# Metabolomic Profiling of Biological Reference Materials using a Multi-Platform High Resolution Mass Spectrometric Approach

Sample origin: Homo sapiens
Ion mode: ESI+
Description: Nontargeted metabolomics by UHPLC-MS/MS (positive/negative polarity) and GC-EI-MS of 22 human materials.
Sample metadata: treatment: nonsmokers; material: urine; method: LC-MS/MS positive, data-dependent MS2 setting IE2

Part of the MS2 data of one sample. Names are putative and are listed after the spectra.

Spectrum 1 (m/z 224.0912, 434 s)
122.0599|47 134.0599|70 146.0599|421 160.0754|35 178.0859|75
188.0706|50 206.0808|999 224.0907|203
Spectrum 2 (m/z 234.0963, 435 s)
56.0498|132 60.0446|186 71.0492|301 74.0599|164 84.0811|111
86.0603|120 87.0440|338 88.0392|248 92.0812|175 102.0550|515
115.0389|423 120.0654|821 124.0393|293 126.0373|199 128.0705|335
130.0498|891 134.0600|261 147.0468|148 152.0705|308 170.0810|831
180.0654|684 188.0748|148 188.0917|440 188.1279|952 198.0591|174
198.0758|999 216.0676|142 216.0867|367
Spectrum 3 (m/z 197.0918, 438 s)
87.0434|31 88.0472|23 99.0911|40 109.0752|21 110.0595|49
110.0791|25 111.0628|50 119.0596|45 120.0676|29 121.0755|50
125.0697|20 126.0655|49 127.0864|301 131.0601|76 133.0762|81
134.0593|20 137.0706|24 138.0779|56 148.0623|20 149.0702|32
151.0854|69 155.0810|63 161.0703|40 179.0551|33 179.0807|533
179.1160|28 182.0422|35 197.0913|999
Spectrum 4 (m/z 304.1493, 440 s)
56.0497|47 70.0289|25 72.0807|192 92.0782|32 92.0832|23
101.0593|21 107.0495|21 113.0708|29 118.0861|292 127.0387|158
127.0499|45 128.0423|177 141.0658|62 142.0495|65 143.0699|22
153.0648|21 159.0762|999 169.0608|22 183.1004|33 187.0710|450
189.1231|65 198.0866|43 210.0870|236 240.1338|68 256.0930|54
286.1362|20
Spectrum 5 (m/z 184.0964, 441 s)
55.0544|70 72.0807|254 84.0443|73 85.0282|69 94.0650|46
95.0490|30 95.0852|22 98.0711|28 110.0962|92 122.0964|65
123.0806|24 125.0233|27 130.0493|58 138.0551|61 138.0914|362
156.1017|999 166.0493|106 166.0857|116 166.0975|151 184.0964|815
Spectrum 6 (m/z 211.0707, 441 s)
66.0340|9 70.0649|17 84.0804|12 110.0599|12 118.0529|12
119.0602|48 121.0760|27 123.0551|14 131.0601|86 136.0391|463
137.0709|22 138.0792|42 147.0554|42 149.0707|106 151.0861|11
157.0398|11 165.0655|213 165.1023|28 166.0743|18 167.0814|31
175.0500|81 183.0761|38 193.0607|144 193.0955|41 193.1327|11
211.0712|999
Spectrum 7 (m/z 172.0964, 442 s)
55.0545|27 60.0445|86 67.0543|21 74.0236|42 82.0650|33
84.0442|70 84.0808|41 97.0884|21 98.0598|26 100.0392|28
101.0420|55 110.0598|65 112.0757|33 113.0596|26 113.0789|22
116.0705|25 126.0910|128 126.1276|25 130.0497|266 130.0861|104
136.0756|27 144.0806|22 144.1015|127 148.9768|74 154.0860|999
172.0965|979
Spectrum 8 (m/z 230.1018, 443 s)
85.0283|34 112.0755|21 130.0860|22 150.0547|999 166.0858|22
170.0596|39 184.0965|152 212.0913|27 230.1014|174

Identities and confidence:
1 (224.0912): C11H14NO4+; most likely C11H13NO4 as [M+H]+. No structure assigned. (p = 0.87)
2 (234.0963): Main product ions: 198.0758 C9H12NO4+, 180.0654 C9H10NO3+, 170.0810 C8H12NO3+, 130.0498 C5H8NO3+, 120.0654 C4H10NO3+, 102.0550 C4H8NO2+. C9H16NO6+; most likely C9H15NO6 as [M+H]+. No structure assigned. Class: Carboxylic acids and derivatives. (p = 0.98).
Candidates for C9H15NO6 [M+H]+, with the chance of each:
- 0.19 CC(O)C(NC(=O)CCCC(=O)O)C(=O)O (in silico)
- 0.07 CC(CC(=O)O)C(=O)NC(C(=O)O)C(C)O
- 0.74 something else
3 (197.0918): C9H13N2O3+; most likely C9H12N2O3 as [M+H]+. No structure assigned.
4 (304.1493): Assigned ions: 210.0870 C9H12N3O3+, 187.0710 C7H11N2O4+, 159.0762 C6H11N2O3+, 118.0861 C5H12NO2+. C12H22N3O6+; most likely C12H21N3O6 as [M+H]+. No structure assigned. (p = 0.93)
5 (184.0964): Composition C9H14NO3+; not identified further. Class: Carboxylic acids and derivatives.
6 (211.0707): C9H11N2O4+; most likely C9H10N2O4 as [M+H]+. No structure assigned.
7 (172.0964): C8H14NO3+; most likely C8H13NO3 as [M+H]+. No structure assigned. (p = 0.81)
8 (230.1018): Fragments: 184.0965 C9H14NO3+, 150.0547 C8H8NO2+. Composition C10H16NO5+; not identified further. (p = 0.99)
